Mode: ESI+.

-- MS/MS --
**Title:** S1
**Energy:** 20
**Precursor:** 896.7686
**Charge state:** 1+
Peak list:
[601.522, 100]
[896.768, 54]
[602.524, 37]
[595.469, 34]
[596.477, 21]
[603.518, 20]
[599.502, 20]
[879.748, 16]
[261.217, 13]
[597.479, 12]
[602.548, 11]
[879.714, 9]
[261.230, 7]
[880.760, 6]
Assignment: Composition C57H102NO6+; not identified further. Class: Glycerolipids. (p = 0.99). Elutes at 486 s.
Peak formulas, by exact mass: 595.469 = C39H63O4+; 599.502 = C39H67O4+; 601.522 = C39H69O4+; 879.748 = C57H99O6+; 896.768 = C57H102NO6+ (precursor)

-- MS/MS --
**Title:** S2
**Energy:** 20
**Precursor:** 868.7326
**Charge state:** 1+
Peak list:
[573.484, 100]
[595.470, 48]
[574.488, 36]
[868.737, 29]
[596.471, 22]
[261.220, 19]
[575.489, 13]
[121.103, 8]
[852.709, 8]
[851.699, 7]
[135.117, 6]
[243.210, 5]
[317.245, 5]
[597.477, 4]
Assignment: Composition C55H98NO6+; not identified further. (p = 1.00). Elutes at 461 s.
Peak formulas, by exact mass: 135.117 = C10H15+; 243.210 = C18H27+; 261.220 = C18H29O+; 317.245 = C21H33O2+; 573.484 = C37H65O4+; 595.470 = C39H63O4+; 852.709 = C54H94NO6+; 868.737 = C55H98NO6+ (precursor)

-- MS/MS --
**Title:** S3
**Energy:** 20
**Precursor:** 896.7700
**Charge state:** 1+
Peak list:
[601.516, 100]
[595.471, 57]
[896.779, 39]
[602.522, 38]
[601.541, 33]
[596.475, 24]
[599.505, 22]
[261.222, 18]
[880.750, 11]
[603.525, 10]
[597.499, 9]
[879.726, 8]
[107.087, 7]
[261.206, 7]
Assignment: triacylglycerol; TG 54:6; C57H98O6; [M+NH4]+. Elutes at 487 s.
Peak formulas, by exact mass: 107.087 = C8H11+; 261.206 = C14H29O4+; 261.222 = C18H29O+; 595.471 = C39H63O4+; 599.505 = C39H67O4+; 601.516 = C39H69O4+; 601.541 = C36H73O6+; 896.779 = C57H102NO6+ (precursor)

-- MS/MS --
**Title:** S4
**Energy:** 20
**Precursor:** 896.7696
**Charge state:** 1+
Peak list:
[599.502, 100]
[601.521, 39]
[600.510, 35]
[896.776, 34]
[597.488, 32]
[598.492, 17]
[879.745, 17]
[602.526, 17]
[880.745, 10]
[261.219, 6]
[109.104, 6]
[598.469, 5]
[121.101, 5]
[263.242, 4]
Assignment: Lipid: TG 54:6 (C57H98O6, [M+NH4]+). Elutes at 480 s.
Peak formulas, by exact mass: 261.219 = C18H29O+; 597.488 = C39H65O4+; 599.502 = C39H67O4+; 601.521 = C39H69O4+; 879.745 = C57H99O6+; 880.745 = C56H98NO6+; 896.776 = C57H102NO6+ (precursor)

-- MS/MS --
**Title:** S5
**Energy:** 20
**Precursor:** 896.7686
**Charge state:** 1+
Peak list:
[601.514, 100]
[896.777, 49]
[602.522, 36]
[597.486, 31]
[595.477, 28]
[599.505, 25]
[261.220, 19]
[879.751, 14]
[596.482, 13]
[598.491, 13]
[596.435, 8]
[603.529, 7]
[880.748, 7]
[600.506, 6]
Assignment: triacylglycerol; TG 54:6; C57H98O6; [M+NH4]+. Elutes at 486 s.
Peak formulas, by exact mass: 261.220 = C18H29O+; 595.477 = C39H63O4+; 597.486 = C39H65O4+; 599.505 = C39H67O4+; 601.514 = C39H69O4+; 879.751 = C57H99O6+; 896.777 = C57H102NO6+ (precursor)

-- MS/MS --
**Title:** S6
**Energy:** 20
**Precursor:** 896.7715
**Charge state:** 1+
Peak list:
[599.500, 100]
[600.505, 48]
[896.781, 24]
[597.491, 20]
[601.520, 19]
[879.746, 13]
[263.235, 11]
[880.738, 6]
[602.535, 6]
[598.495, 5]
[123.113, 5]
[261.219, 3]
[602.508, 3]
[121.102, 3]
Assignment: Lipid: TG 54:6 (C57H98O6, [M+NH4]+). Elutes at 479 s.
Peak formulas, by exact mass: 597.491 = C39H65O4+; 599.500 = C39H67O4+; 601.520 = C39H69O4+; 602.535 = C35H72NO6+; 879.746 = C57H99O6+; 880.738 = C56H98NO6+

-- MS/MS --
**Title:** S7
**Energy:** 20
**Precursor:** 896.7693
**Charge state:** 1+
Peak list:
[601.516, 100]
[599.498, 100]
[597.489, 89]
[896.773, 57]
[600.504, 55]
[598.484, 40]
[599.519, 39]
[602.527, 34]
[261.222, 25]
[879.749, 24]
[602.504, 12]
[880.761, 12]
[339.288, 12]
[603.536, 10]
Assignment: Composition C57H102NO6+; not identified further. Class: Glycerolipids. (p = 1.00). Elutes at 483 s.
Peak formulas, by exact mass: 261.222 = C18H29O+; 339.288 = C21H39O3+; 597.489 = C39H65O4+; 598.484 = C38H64NO4+; 601.516 = C39H69O4+; 603.536 = C39H71O4+; 879.749 = C57H99O6+; 896.773 = C57H102NO6+ (precursor)

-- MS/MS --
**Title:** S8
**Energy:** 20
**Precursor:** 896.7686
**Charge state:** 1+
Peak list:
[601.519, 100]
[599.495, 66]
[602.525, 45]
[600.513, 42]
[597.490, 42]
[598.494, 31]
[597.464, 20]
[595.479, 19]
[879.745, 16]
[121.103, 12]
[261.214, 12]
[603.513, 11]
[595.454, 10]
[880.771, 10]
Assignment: Composition C57H102NO6+; not identified further. Class: Glycerolipids. (p = 1.00). Elutes at 485 s.
Peak formulas, by exact mass: 597.490 = C39H65O4+; 601.519 = C39H69O4+; 879.745 = C57H99O6+

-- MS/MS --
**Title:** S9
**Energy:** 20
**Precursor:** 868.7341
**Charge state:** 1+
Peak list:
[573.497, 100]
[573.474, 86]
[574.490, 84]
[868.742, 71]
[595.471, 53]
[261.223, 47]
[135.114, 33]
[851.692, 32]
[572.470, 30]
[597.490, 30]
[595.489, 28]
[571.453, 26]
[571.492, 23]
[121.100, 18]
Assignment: Composition C55H98NO6+; not identified further. Class: Glycerolipids. (p = 0.98). Elutes at 459 s.
Peak formulas, by exact mass: 261.223 = C18H29O+; 571.492 = C34H67O6+; 572.470 = C36H62NO4+; 595.471 = C39H63O4+; 595.489 = C36H67O6+; 597.490 = C39H65O4+; 868.742 = C55H98NO6+ (precursor)

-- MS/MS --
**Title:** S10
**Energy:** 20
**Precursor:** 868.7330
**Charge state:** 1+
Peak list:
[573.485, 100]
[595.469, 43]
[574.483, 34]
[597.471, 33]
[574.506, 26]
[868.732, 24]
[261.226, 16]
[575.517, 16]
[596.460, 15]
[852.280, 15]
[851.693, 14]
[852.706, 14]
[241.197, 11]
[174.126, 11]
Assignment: Composition C55H98NO6+; not identified further. Class: Glycerolipids. (p = 0.94). Elutes at 467 s.
Peak formulas, by exact mass: 241.197 = C18H25+; 573.485 = C37H65O4+; 574.483 = C36H64NO4+; 574.506 = C33H68NO6+; 575.517 = C41H67O+; 595.469 = C39H63O4+; 852.706 = C54H94NO6+; 868.732 = C55H98NO6+ (precursor)

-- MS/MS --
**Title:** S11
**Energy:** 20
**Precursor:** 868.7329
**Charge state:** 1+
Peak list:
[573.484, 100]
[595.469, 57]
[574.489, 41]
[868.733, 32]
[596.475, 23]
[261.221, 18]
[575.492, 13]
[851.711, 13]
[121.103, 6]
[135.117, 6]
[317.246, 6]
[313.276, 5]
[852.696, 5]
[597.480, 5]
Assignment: Level 3: TG 52:6 | C55H94O6 | [M+NH4]+. Elutes at 460 s.
Peak formulas, by exact mass: 135.117 = C10H15+; 261.221 = C18H29O+; 313.276 = C19H37O3+; 317.246 = C21H33O2+; 573.484 = C37H65O4+; 595.469 = C39H63O4+; 851.711 = C55H95O6+; 868.733 = C55H98NO6+ (precursor)

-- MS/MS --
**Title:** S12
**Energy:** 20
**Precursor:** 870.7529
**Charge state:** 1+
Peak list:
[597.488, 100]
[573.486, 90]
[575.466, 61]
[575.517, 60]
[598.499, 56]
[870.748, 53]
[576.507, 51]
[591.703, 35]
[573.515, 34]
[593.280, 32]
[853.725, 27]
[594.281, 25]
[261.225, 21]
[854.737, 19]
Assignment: Composition C55H100NO6+; not identified further. Class: Glycerolipids. (p = 0.98). Elutes at 483 s.
Peak formulas, by exact mass: 573.486 = C37H65O4+; 575.466 = C36H63O5+; 597.488 = C39H65O4+; 598.499 = C35H68NO6+; 853.725 = C55H97O6+; 870.748 = C55H100NO6+ (precursor)

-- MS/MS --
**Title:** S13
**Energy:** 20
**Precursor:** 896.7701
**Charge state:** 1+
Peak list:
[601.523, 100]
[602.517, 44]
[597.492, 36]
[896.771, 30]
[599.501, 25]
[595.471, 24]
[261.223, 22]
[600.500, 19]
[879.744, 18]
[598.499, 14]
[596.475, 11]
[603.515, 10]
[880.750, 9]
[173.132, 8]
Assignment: Composition C57H102NO6+; not identified further. Class: Glycerolipids. (p = 0.99). Elutes at 485 s.
Peak formulas, by exact mass: 173.132 = C13H17+; 261.223 = C18H29O+; 595.471 = C39H63O4+; 597.492 = C39H65O4+; 598.499 = C35H68NO6+; 599.501 = C39H67O4+; 600.500 = C38H66NO4+; 601.523 = C39H69O4+; 602.517 = C38H68NO4+; 879.744 = C57H99O6+; 896.771 = C57H102NO6+ (precursor)

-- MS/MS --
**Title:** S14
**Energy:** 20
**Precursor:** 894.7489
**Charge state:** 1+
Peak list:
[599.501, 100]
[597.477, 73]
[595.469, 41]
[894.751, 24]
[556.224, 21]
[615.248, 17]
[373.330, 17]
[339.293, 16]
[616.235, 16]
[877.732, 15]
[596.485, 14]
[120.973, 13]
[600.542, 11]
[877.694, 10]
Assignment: Composition C57H100NO6+; not identified further. Class: Glycerolipids. (p = 0.97). Elutes at 470 s.
Peak formulas, by exact mass: 373.330 = C22H45O4+; 595.469 = C39H63O4+; 596.485 = C35H66NO6+; 599.501 = C39H67O4+; 877.732 = C57H97O6+; 894.751 = C57H100NO6+ (precursor)

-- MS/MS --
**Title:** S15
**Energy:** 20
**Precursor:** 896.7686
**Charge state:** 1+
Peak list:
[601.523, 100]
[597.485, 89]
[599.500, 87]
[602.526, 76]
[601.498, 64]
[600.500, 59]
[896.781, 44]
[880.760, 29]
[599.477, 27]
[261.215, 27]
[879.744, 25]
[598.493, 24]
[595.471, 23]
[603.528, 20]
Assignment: Composition C57H102NO6+; not identified further. Class: Glycerolipids. (p = 1.00). Elutes at 485 s.
Peak formulas, by exact mass: 595.471 = C39H63O4+; 597.485 = C39H65O4+; 599.500 = C39H67O4+; 600.500 = C38H66NO4+; 601.523 = C39H69O4+; 879.744 = C57H99O6+

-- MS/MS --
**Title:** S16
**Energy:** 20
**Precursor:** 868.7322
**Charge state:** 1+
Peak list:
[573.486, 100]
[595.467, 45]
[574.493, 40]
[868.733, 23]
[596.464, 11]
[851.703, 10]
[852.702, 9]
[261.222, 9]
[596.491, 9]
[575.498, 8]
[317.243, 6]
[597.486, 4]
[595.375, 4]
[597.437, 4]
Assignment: Lipid: TG 52:6 (C55H94O6, [M+NH4]+). Elutes at 465 s.
Peak formulas, by exact mass: 261.222 = C18H29O+; 573.486 = C37H65O4+; 596.464 = C38H62NO4+; 596.491 = C35H66NO6+; 597.486 = C39H65O4+; 852.702 = C54H94NO6+; 868.733 = C55H98NO6+ (precursor)

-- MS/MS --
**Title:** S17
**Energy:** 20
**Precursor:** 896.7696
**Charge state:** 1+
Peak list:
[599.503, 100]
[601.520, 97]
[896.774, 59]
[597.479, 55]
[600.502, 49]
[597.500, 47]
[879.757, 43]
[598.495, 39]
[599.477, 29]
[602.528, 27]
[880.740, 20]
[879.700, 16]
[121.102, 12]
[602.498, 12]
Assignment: Composition C57H102NO6+; not identified further. (p = 1.00). Elutes at 484 s.
Peak formulas, by exact mass: 599.503 = C39H67O4+; 600.502 = C38H66NO4+; 601.520 = C39H69O4+; 880.740 = C56H98NO6+; 896.774 = C57H102NO6+ (precursor)

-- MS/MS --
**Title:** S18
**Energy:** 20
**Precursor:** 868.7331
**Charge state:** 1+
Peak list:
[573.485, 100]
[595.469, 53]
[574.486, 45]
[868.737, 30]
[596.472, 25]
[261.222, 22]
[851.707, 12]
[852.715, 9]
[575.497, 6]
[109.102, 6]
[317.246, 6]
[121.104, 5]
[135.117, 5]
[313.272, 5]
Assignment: Composition C55H98NO6+; not identified further. Class: Glycerolipids. (p = 1.00). Elutes at 464 s.
Peak formulas, by exact mass: 109.102 = C8H13+; 135.117 = C10H15+; 261.222 = C18H29O+; 313.272 = C19H37O3+; 317.246 = C21H33O2+; 573.485 = C37H65O4+; 595.469 = C39H63O4+; 851.707 = C55H95O6+; 868.737 = C55H98NO6+ (precursor)

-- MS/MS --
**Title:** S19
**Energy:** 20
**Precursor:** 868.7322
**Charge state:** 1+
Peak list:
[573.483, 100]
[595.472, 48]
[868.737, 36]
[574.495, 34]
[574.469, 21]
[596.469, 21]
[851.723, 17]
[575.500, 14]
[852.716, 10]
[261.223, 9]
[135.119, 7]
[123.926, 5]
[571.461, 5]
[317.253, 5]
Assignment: Composition C55H98NO6+; not identified further. (p = 0.93). Elutes at 465 s.
Peak formulas, by exact mass: 261.223 = C18H29O+; 573.483 = C37H65O4+; 595.472 = C39H63O4+; 596.469 = C38H62NO4+; 868.737 = C55H98NO6+ (precursor)

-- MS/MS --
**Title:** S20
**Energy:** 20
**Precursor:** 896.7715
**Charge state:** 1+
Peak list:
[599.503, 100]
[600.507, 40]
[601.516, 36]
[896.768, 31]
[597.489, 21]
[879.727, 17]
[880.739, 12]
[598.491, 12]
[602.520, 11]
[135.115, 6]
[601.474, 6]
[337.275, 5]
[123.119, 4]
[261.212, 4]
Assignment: Level 3: TG 54:6 | C57H98O6 | [M+NH4]+. Elutes at 479 s.
Peak formulas, by exact mass: 337.275 = C21H37O3+; 597.489 = C39H65O4+; 599.503 = C39H67O4+; 601.516 = C39H69O4+; 880.739 = C56H98NO6+; 896.768 = C57H102NO6+ (precursor)

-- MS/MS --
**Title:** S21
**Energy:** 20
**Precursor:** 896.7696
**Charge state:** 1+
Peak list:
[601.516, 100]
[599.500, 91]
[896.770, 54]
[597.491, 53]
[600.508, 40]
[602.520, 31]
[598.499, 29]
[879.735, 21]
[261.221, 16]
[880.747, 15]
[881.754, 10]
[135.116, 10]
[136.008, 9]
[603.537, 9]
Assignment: Composition C57H102NO6+; not identified further. Class: Glycerolipids. (p = 1.00). Elutes at 484 s.
Peak formulas, by exact mass: 135.116 = C10H15+; 261.221 = C18H29O+; 597.491 = C39H65O4+; 599.500 = C39H67O4+; 601.516 = C39H69O4+; 603.537 = C39H71O4+; 896.770 = C57H102NO6+ (precursor)

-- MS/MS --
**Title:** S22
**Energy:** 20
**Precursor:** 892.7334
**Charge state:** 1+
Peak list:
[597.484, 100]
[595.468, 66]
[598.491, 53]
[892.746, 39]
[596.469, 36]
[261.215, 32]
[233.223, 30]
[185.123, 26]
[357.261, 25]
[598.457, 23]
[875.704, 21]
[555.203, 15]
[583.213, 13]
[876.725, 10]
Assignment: Composition C57H98NO6+; not identified further. (p = 0.99). Elutes at 453 s.
Peak formulas, by exact mass: 595.468 = C39H63O4+; 596.469 = C38H62NO4+; 597.484 = C39H65O4+; 892.746 = C57H98NO6+ (precursor)

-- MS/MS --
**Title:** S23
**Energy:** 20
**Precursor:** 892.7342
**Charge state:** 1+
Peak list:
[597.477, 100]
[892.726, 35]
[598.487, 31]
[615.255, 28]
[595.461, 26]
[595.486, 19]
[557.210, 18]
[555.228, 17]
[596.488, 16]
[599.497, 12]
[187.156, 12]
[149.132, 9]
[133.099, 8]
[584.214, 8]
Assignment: Composition C57H98NO6+; not identified further. Class: Glycerolipids. (p = 0.90). Elutes at 454 s.
Peak formulas, by exact mass: 149.132 = C11H17+; 596.488 = C35H66NO6+; 598.487 = C38H64NO4+

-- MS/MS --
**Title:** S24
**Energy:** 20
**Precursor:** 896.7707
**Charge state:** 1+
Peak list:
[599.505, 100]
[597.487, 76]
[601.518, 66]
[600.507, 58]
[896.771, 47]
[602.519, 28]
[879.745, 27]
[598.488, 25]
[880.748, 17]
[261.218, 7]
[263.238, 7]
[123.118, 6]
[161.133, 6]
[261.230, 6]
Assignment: Composition C57H102NO6+; not identified further. Class: Glycerolipids. (p = 1.00). Elutes at 482 s.
Peak formulas, by exact mass: 123.118 = C9H15+; 161.133 = C12H17+; 263.238 = C18H31O+; 597.487 = C39H65O4+; 599.505 = C39H67O4+; 601.518 = C39H69O4+; 879.745 = C57H99O6+; 896.771 = C57H102NO6+ (precursor)

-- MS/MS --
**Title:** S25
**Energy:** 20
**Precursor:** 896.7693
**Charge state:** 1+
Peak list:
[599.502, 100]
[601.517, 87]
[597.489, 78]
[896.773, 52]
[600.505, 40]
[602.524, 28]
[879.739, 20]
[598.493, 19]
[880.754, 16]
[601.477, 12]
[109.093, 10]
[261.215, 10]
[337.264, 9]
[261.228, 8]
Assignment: triacylglycerol; TG 54:6; C57H98O6; [M+NH4]+. Elutes at 483 s.
Peak formulas, by exact mass: 597.489 = C39H65O4+; 599.502 = C39H67O4+; 601.517 = C39H69O4+; 879.739 = C57H99O6+; 896.773 = C57H102NO6+ (precursor)

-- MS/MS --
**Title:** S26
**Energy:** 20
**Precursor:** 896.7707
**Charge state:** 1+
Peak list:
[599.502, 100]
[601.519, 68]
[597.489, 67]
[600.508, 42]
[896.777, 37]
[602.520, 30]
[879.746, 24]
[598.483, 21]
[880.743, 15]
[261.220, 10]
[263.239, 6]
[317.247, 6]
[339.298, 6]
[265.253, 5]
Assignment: Composition C57H102NO6+; not identified further. Class: Glycerolipids. (p = 1.00). Elutes at 482 s.
Peak formulas, by exact mass: 261.220 = C18H29O+; 263.239 = C18H31O+; 265.253 = C18H33O+; 317.247 = C21H33O2+; 597.489 = C39H65O4+; 598.483 = C38H64NO4+; 599.502 = C39H67O4+; 601.519 = C39H69O4+; 879.746 = C57H99O6+; 880.743 = C56H98NO6+; 896.777 = C57H102NO6+ (precursor)

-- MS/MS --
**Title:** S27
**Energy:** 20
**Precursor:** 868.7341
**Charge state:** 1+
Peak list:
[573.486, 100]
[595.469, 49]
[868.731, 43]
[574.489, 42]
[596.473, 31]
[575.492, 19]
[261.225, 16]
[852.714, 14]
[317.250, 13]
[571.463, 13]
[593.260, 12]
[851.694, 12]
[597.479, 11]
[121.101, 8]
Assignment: Level 3: TG 52:6 | C55H94O6 | [M+NH4]+. Elutes at 459 s.
Peak formulas, by exact mass: 317.250 = C21H33O2+; 573.486 = C37H65O4+; 595.469 = C39H63O4+; 852.714 = C54H94NO6+; 868.731 = C55H98NO6+ (precursor)

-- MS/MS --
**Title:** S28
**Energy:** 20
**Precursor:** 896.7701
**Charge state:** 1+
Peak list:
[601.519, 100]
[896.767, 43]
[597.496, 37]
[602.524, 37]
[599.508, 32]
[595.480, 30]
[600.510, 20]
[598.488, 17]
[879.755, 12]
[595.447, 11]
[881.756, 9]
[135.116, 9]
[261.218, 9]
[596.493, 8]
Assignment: Composition C57H102NO6+; not identified further. Class: Glycerolipids. (p = 0.97). Elutes at 485 s.
Peak formulas, by exact mass: 135.116 = C10H15+; 596.493 = C35H66NO6+; 599.508 = C39H67O4+; 601.519 = C39H69O4+; 896.767 = C57H102NO6+ (precursor)

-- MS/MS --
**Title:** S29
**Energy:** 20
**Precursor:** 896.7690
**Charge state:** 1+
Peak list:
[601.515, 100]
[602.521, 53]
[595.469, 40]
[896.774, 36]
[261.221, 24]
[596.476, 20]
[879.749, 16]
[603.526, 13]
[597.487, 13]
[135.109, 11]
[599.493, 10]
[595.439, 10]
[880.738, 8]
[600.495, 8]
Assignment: triacylglycerol; TG 54:6; C57H98O6; [M+NH4]+. Elutes at 487 s.
Peak formulas, by exact mass: 261.221 = C18H29O+; 595.469 = C39H63O4+; 597.487 = C39H65O4+; 600.495 = C38H66NO4+; 601.515 = C39H69O4+; 879.749 = C57H99O6+; 880.738 = C56H98NO6+; 896.774 = C57H102NO6+ (precursor)

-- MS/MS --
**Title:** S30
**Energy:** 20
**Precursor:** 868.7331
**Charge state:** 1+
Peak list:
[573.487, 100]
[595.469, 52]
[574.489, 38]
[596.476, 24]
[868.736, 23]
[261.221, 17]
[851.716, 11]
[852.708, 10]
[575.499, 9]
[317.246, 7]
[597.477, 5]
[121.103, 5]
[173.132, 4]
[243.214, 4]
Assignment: Lipid: TG 52:6 (C55H94O6, [M+NH4]+). Elutes at 463 s.
Peak formulas, by exact mass: 173.132 = C13H17+; 261.221 = C18H29O+; 317.246 = C21H33O2+; 573.487 = C37H65O4+; 575.499 = C37H67O4+; 595.469 = C39H63O4+; 851.716 = C55H95O6+; 852.708 = C54H94NO6+; 868.736 = C55H98NO6+ (precursor)

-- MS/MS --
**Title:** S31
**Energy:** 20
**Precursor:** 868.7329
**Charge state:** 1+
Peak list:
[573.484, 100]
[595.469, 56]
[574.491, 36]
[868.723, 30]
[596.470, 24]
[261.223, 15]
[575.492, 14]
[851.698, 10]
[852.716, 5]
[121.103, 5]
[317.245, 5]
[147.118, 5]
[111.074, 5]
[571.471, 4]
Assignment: Composition C55H98NO6+; not identified further. Class: Glycerolipids. (p = 1.00). Elutes at 460 s.
Peak formulas, by exact mass: 147.118 = C11H15+; 261.223 = C18H29O+; 317.245 = C21H33O2+; 571.471 = C37H63O4+; 573.484 = C37H65O4+; 595.469 = C39H63O4+

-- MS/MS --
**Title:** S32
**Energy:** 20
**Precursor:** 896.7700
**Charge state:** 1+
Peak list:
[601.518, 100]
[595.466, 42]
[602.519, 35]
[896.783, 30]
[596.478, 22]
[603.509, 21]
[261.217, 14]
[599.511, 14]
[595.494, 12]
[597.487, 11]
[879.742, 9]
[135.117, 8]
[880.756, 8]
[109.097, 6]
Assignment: Composition C57H102NO6+; not identified further. (p = 0.99). Elutes at 487 s.
Peak formulas, by exact mass: 135.117 = C10H15+; 595.494 = C36H67O6+; 597.487 = C39H65O4+; 601.518 = C39H69O4+; 879.742 = C57H99O6+

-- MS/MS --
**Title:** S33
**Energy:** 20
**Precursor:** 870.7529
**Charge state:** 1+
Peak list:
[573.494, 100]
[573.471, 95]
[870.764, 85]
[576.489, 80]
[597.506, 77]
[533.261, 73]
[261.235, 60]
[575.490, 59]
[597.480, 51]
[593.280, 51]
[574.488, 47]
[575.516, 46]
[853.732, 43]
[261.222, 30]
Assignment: Composition C55H100NO6+; not identified further. (p = 0.92). Elutes at 484 s.
Peak formulas, by exact mass: 261.222 = C18H29O+; 574.488 = C36H64NO4+; 597.506 = C36H69O6+; 853.732 = C55H97O6+; 870.764 = C55H100NO6+ (precursor)

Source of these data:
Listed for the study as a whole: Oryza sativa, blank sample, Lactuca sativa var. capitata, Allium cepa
Mass spectrometer: Waters Xevo G2 Q-Tof
Run details: growth med: soil (promix and vermiculite); tissue: leaf, stem; cultivar: Lennon; organism: Cucumis melo var. cantalupo
Title: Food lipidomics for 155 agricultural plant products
